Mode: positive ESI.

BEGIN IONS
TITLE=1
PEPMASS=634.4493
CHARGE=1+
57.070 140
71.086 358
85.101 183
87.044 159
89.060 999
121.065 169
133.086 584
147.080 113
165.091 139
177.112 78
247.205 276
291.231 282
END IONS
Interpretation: Neutral formula C33H60O10 ([M+NH4]+); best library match Nonoxynol-9, SMILES CCCCCCCCCc1ccc(OCCOCCOCCOCCOCCOCCOCCOCCOCCO)cc1. RT 7.8 min.
Fragment ions: 291.231: C19H31O2+; 247.205: C17H27O+; 177.112: C8H17O4+; 165.091: C10H13O2+; 147.080: C10H11O+; 133.086: C6H13O3+; 121.065: C8H9O+; 89.060: C4H9O2+; 87.044: C4H7O2+; 85.101: C6H13+; 71.086: C5H11+; 57.070: C4H9+

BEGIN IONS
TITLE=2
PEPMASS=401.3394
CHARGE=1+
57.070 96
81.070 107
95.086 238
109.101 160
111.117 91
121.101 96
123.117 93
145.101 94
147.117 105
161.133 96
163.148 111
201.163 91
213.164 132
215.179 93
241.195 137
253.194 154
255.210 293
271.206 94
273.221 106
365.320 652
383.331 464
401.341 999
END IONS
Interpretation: Composition C27H45O2+; not identified further. RT 7.6 min.
Fragment ions: 401.341: C27H45O2+ precursor; 383.331: C27H43O+ (loss of H2O); 365.320: C27H41+ (loss of 2 H2O); 273.221: C19H29O+; 271.206: C19H27O+; 255.210: C19H27+; 241.195: C18H25+; 215.179: C16H23+; 213.164: C16H21+; 201.163: C15H21+; 163.148: C12H19+; 161.133: C12H17+; 147.117: C11H15+; 145.101: C11H13+; 123.117: C9H15+; 121.101: C9H13+; 111.117: C8H15+; 109.101: C8H13+; 95.086: C7H11+; 81.070: C6H9+; 57.070: C4H9+
Ranked candidates for C27H46O3 [M+H-H2O]+: 7alpha,25-dihydroxycholesterol, CC(CCCC(C)(C)O)C1CCC2C3C(O)C=C4CC(O)CCC4(C)C3CCC12C 0.17; CC(C)CCCC(C)C1C(O)(O)CC2C3CC(=O)C4CCCCC4(C)C3CCC21C 0.09; 16beta,20S-dihydroxy-5-alpha-cholestan-3-one, CC(C)CCCC(C)(O)C1C(O)CC2C3CCC4CC(=O)CCC4(C)C3CCC21C 0.04; something else 0.70

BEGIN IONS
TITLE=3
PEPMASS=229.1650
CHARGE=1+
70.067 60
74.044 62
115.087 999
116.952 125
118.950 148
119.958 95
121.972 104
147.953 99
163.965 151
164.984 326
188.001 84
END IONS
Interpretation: Composition C10H21N4O2+; not identified further. RT 7.6 min.
Fragment ions: 115.087: C5H11N2O+

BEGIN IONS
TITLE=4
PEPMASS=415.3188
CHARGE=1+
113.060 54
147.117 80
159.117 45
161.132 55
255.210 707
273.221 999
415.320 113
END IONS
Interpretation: Composition C27H43O3+; not identified further. RT 8.0 min.
Fragment ions: 415.320: C27H43O3+ precursor; 273.221: C19H29O+; 255.210: C19H27+; 161.132: C12H17+; 159.117: C12H15+; 147.117: C11H15+; 113.060: C6H9O2+

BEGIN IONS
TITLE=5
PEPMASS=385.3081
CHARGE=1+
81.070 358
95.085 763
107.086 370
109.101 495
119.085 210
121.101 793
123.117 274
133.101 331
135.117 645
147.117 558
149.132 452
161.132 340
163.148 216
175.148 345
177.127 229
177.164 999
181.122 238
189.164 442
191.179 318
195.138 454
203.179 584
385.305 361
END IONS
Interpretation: Composition C26H41O2+; not identified further. RT 7.7 min.
Fragment ions: 203.179: C15H23+; 195.138: C12H19O2+; 191.179: C14H23+; 189.164: C14H21+; 181.122: C11H17O2+; 177.164: C13H21+; 177.127: C12H17O+; 175.148: C13H19+; 163.148: C12H19+; 161.132: C12H17+; 149.132: C11H17+; 147.117: C11H15+; 135.117: C10H15+; 133.101: C10H13+; 123.117: C9H15+; 121.101: C9H13+; 119.085: C9H11+; 109.101: C8H13+; 107.086: C8H11+; 95.085: C7H11+; 81.070: C6H9+

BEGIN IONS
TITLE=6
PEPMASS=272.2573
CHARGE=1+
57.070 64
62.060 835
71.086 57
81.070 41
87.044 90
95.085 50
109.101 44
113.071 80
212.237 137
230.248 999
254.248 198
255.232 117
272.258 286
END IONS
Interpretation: [M+H]+ of NAE 14:0, C16H33NO2 (rule-based lipid annotation). RT 7.3 min.
Fragment ions: 272.258: C16H34NO2+ precursor; 255.232: C16H31O2+ (loss of NH3); 254.248: C16H32NO+ (loss of H2O); 230.248: C14H32NO+ (loss of C2H2O); 212.237: C14H30N+ (loss of C2H4O2); 109.101: C8H13+; 95.085: C7H11+; 87.044: C4H7O2+; 81.070: C6H9+; 71.086: C5H11+; 62.060: C2H8NO+; 57.070: C4H9+

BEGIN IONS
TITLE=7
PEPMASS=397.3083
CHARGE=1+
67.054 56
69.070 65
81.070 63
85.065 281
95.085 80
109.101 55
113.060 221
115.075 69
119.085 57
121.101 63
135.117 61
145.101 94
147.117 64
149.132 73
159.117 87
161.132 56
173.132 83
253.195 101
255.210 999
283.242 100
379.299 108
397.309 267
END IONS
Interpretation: Composition C27H41O2+; not identified further. RT 7.7 min.
Fragment ions: 397.309: C27H41O2+ precursor; 379.299: C27H39O+ (loss of H2O); 283.242: C21H31+; 255.210: C19H27+; 253.195: C19H25+; 173.132: C13H17+; 161.132: C12H17+; 159.117: C12H15+; 149.132: C11H17+; 147.117: C11H15+; 145.101: C11H13+; 135.117: C10H15+; 121.101: C9H13+; 119.085: C9H11+; 115.075: C6H11O2+; 113.060: C6H9O2+; 109.101: C8H13+; 95.085: C7H11+; 85.065: C5H9O+; 81.070: C6H9+; 69.070: C5H9+; 67.054: C5H7+

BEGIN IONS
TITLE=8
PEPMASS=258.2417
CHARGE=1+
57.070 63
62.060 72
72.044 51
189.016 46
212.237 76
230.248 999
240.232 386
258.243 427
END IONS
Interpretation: C15H32NO2+; most likely C15H31NO2 as [M+H]+. No structure assigned. Likely class: Carboxylic acids and derivatives. RT 7.2 min.
Fragment ions: 258.243: C15H32NO2+ precursor; 240.232: C15H30NO+ (loss of H2O); 230.248: C14H32NO+ (loss of CO); 212.237: C14H30N+ (loss of CH2O2); 72.044: C3H6NO+; 62.060: C2H8NO+; 57.070: C4H9+
Ranked candidates for C15H31NO2 [M+H]+: CCCCCCCCCCCCN(C=O)CCO (in silico) 0.20; something else 0.80

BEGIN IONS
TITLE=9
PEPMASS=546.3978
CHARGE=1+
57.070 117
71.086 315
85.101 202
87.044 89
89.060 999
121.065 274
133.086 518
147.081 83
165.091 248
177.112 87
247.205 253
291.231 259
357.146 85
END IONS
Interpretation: C29H56NO8+; most likely C29H52O8 as [M+NH4]+. No structure assigned. RT 7.8 min.
Fragment ions: 291.231: C19H31O2+; 247.205: C17H27O+; 165.091: C10H13O2+; 147.081: C10H11O+; 121.065: C8H9O+; 87.044: C4H7O2+; 85.101: C6H13+; 71.086: C5H11+; 57.070: C4H9+
Ranked candidates for C29H52O8 [M+NH4]+: CCCCCCCCCc1ccc(OCCOCCOCCOCCOCCOCCOCCO)cc1 0.49; CCCCCCC(C)(C)c1ccc(OCCOCCOCCOCCOCCOCCOCCO)cc1 0.06; CCC(C)CCC(CC)c1ccc(OCCOCCOCCOCCOCCOCCOCCO)cc1 0.05; CC(C)CCCCCCc1ccc(OCCOCCOCCOCCOCCOCCOCCO)cc1 0.03; something else 0.37

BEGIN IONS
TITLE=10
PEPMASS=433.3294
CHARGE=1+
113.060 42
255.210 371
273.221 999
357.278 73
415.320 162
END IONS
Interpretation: Composition C27H45O4+; not identified further. RT 7.4 min.
Fragment ions: 415.320: C27H43O3+ (loss of H2O); 357.278: C24H37O2+ (loss of C3H8O2); 273.221: C19H29O+; 255.210: C19H27+; 113.060: C6H9O2+

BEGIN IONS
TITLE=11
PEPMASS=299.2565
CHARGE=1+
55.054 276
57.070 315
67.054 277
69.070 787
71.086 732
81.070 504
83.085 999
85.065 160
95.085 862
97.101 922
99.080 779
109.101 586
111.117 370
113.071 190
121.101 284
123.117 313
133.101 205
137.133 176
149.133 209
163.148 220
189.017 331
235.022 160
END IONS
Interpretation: Composition C18H35O3+; not identified further. RT 7.8 min.
Fragment ions: 163.148: C12H19+; 149.133: C11H17+; 137.133: C10H17+; 133.101: C10H13+; 123.117: C9H15+; 121.101: C9H13+; 111.117: C8H15+; 109.101: C8H13+; 99.080: C6H11O+; 97.101: C7H13+; 95.085: C7H11+; 85.065: C5H9O+; 83.085: C6H11+; 81.070: C6H9+; 71.086: C5H11+; 69.070: C5H9+; 67.054: C5H7+; 57.070: C4H9+; 55.054: C4H7+

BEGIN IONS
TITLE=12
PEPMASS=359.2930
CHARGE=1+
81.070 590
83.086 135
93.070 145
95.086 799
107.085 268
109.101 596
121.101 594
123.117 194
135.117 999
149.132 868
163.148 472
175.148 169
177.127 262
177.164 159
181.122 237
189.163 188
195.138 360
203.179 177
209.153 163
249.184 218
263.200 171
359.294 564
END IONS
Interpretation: [M+H-H2O]+ of Lithocholic acid (C24H40O3); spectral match. C1C(O)CCC2(C)C1CCC1C2CCC2(C)C(C(C)CCC(=O)O)CCC12. RT 7.6 min.
Fragment ions: 359.294: C24H39O2+ precursor; 263.200: C17H27O2+ (loss of C7H12); 249.184: C16H25O2+; 209.153: C13H21O2+; 203.179: C15H23+; 195.138: C12H19O2+; 189.163: C14H21+; 181.122: C11H17O2+; 177.164: C13H21+; 177.127: C12H17O+; 175.148: C13H19+; 163.148: C12H19+; 149.132: C11H17+; 135.117: C10H15+; 123.117: C9H15+; 121.101: C9H13+; 109.101: C8H13+; 107.085: C8H11+; 95.086: C7H11+; 93.070: C7H9+; 83.086: C6H11+; 81.070: C6H9+

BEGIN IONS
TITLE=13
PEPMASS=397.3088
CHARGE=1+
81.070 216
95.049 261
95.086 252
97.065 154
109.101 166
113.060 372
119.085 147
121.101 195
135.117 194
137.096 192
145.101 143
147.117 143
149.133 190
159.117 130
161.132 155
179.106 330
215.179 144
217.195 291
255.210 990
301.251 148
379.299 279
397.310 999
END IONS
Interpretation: Composition C27H41O2+; not identified further. RT 6.9 min.
Fragment ions: 397.310: C27H41O2+ precursor; 379.299: C27H39O+ (loss of H2O); 301.251: C21H33O+ (loss of C6H8O); 255.210: C19H27+; 217.195: C16H25+; 215.179: C16H23+; 179.106: C11H15O2+; 161.132: C12H17+; 159.117: C12H15+; 149.133: C11H17+; 147.117: C11H15+; 145.101: C11H13+; 137.096: C9H13O+; 135.117: C10H15+; 121.101: C9H13+; 119.085: C9H11+; 113.060: C6H9O2+; 109.101: C8H13+; 97.065: C6H9O+; 95.086: C7H11+; 95.049: C6H7O+; 81.070: C6H9+

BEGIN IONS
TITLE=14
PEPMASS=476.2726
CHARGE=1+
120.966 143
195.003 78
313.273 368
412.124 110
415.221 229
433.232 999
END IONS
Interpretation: C21H44NO7P, seen as [M+Na]+: LPE 16:0. Branching and the place of the chain on the backbone are not determined. RT 6.9 min.
Fragment ions: 433.232: C19H39NaO7P+ (loss of C2H5N); 415.221: C19H37NaO6P+ (loss of C2H7NO); 313.273: C19H37O3+; 195.003: C3H9NaO6P+

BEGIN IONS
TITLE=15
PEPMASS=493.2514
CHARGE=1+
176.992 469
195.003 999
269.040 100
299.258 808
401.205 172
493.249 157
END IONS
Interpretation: [M+Na]+ of LPG 15:0, C21H43O9P. RT 7.3 min.
Fragment ions: 493.249: C21H43NaO9P+ precursor; 401.205: C18H35NaO6P+ (loss of C3H8O3); 299.258: C18H35O3+; 269.040: C6H15NaO8P+; 195.003: C3H9NaO6P+; 176.992: C3H7NaO5P+

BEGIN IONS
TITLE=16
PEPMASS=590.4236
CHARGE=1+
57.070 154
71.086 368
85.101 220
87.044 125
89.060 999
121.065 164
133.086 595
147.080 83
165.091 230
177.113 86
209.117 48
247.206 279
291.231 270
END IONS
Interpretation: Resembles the [M+NH4]+ spectrum of Nonoxynol-9 (CCCCCCCCCc1ccc(OCCOCCOCCOCCOCCOCCOCCOCCOCCO)cc1, m/z 634.4525); the precursor differs by -C2H4O. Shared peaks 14, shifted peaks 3. Likely C31H56O9, observed as [M+NH4]+. The formula is firmer than the structure. RT 7.8 min.
Fragment ions: 291.231: C19H31O2+; 247.206: C17H27O+; 209.117: C12H17O3+; 165.091: C10H13O2+; 147.080: C10H11O+; 121.065: C8H9O+; 87.044: C4H7O2+; 85.101: C6H13+; 71.086: C5H11+; 57.070: C4H9+

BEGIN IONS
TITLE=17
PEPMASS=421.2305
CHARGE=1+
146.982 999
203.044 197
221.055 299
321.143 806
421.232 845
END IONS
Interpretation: C18H39NaO7P+; most likely C18H39O7P as [M+Na]+. No structure assigned. RT 7.4 min.
Fragment ions: 421.232: C18H39NaO7P+ precursor; 321.143: C12H27NaO6P+; 221.055: C6H15NaO5P+; 203.044: C6H13NaO4P+; 146.982: C2H5NaO4P+
Ranked candidates for C18H39O7P [M+Na]+: Tri(butoxyethyl)phosphate, CCCCOCCOP(=O)(OCCOCCCC)OCCOCCCC 0.17; something else 0.83

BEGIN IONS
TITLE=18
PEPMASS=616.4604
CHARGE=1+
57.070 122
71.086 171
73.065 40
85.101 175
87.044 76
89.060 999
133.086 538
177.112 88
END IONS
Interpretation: C30H66NO11+; most likely C30H62O11 as [M+NH4]+. No structure assigned. RT 7.2 min.
Fragment ions: 177.112: C8H17O4+; 133.086: C6H13O3+; 89.060: C4H9O2+; 87.044: C4H7O2+; 85.101: C6H13+; 73.065: C4H9O+; 71.086: C5H11+; 57.070: C4H9+
Ranked candidates for C30H62O11 [M+NH4]+: CCCCCCCCCCOCCOCCOCCOCCOCCOCCOCCOCCOCCOCCO 0.46; something else 0.54

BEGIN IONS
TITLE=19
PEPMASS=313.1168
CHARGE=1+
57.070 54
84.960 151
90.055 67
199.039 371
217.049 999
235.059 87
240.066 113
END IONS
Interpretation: Level 4: C17H16N2O4 | [M+H]+. RT 6.9 min.
Fragment ions: 240.066: C14H10NO3+ (loss of C3H7NO); 217.049: C12H9O4+ (loss of C5H8N2); 199.039: C12H7O3+; 90.055: C3H8NO2+; 57.070: C4H9+

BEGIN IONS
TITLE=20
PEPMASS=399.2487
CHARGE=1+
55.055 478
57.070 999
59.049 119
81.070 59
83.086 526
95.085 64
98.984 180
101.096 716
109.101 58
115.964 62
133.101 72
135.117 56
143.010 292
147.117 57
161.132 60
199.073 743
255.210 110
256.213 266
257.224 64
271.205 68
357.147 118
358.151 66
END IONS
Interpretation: [M+H]+ of C18H39O7P. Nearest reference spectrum Tri(butoxyethyl)phosphate, CCCCOCCOP(=O)(OCCOCCCC)OCCOCCCC; the fit is partial, so an isomer is as likely. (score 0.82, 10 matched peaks). RT 7.4 min.
Fragment ions: 199.073: C6H16O5P+; 143.010: C2H8O5P+; 101.096: C6H13O+; 98.984: H4O4P+; 83.086: C6H11+; 59.049: C3H7O+; 57.070: C4H9+; 55.055: C4H7+

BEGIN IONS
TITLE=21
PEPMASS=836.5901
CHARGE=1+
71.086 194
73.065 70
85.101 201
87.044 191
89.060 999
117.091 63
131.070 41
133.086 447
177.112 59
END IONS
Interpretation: C40H86NO16+; most likely C40H82O16 as [M+NH4]+. No structure assigned. Likely class: Organooxygen compounds. RT 7.1 min.
Fragment ions: 177.112: C8H17O4+; 133.086: C6H13O3+; 131.070: C6H11O3+; 117.091: C6H13O2+; 89.060: C4H9O2+; 87.044: C4H7O2+; 85.101: C6H13+; 73.065: C4H9O+; 71.086: C5H11+
Ranked candidates for C40H82O16 [M+NH4]+: CCCCCCCCCCOCCOCCOCCOCCOCCOCCOCCOCCOCCOCCOCCOCCOCCOCCOCCO 0.48; something else 0.52

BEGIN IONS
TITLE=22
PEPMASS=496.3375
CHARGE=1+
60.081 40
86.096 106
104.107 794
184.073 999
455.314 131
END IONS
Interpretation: Level 3: LPC 16:0 | C24H50NO7P | [M+H]+. RT 7.0 min.
Fragment ions: 455.314: C22H48O7P+ (loss of C2H3N); 184.073: C5H15NO4P+; 104.107: C5H14NO+; 86.096: C5H12N+; 60.081: C3H10N+

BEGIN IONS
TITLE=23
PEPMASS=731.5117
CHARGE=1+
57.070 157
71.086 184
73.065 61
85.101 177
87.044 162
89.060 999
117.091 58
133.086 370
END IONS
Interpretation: Composition C36H75O14+; not identified further. Likely class: Organooxygen compounds. RT 7.2 min.
Fragment ions: 133.086: C6H13O3+; 117.091: C6H13O2+; 89.060: C4H9O2+; 87.044: C4H7O2+; 85.101: C6H13+; 73.065: C4H9O+; 71.086: C5H11+; 57.070: C4H9+

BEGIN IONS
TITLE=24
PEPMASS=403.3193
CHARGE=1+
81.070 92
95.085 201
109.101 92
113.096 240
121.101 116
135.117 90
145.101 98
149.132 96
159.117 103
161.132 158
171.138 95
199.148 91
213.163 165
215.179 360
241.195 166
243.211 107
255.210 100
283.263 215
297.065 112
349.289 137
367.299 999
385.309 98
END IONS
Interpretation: Composition C26H43O3+; not identified further. Likely class: Steroids and steroid derivatives. RT 7.5 min.
Fragment ions: 385.309: C26H41O2+ (loss of H2O); 367.299: C26H39O+ (loss of 2 H2O); 349.289: C26H37+ (loss of 3 H2O); 283.263: C18H35O2+; 255.210: C19H27+; 243.211: C18H27+; 241.195: C18H25+; 215.179: C16H23+; 213.163: C16H21+; 199.148: C15H19+; 171.138: C10H19O2+; 161.132: C12H17+; 159.117: C12H15+; 149.132: C11H17+; 145.101: C11H13+; 135.117: C10H15+; 121.101: C9H13+; 113.096: C7H13O+; 109.101: C8H13+; 95.085: C7H11+; 81.070: C6H9+
Ranked candidates for C26H44O4 [M+H-H2O]+: CCC(=O)CCC(C)C1CCC2C3C(O)CC4CC(O)CCC4(C)C3CC(O)C12C 0.11; something else 0.89

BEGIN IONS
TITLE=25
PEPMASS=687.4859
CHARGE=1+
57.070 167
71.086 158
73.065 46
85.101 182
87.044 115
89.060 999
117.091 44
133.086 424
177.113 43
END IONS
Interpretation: Composition C34H71O13+; not identified further. Likely class: Organooxygen compounds. RT 7.2 min.
Fragment ions: 177.113: C8H17O4+; 133.086: C6H13O3+; 117.091: C6H13O2+; 89.060: C4H9O2+; 87.044: C4H7O2+; 85.101: C6H13+; 73.065: C4H9O+; 71.086: C5H11+; 57.070: C4H9+

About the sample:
Sample origin: Ovis aries
Mass spectrometer: Q Exactive
Preparation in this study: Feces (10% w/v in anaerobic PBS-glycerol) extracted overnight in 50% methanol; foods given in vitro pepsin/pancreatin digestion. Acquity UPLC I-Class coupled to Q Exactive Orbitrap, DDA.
Extract: 50% methanol
Material: feces
Method: LC-MS/MS, Q Exactive, DDA
Study: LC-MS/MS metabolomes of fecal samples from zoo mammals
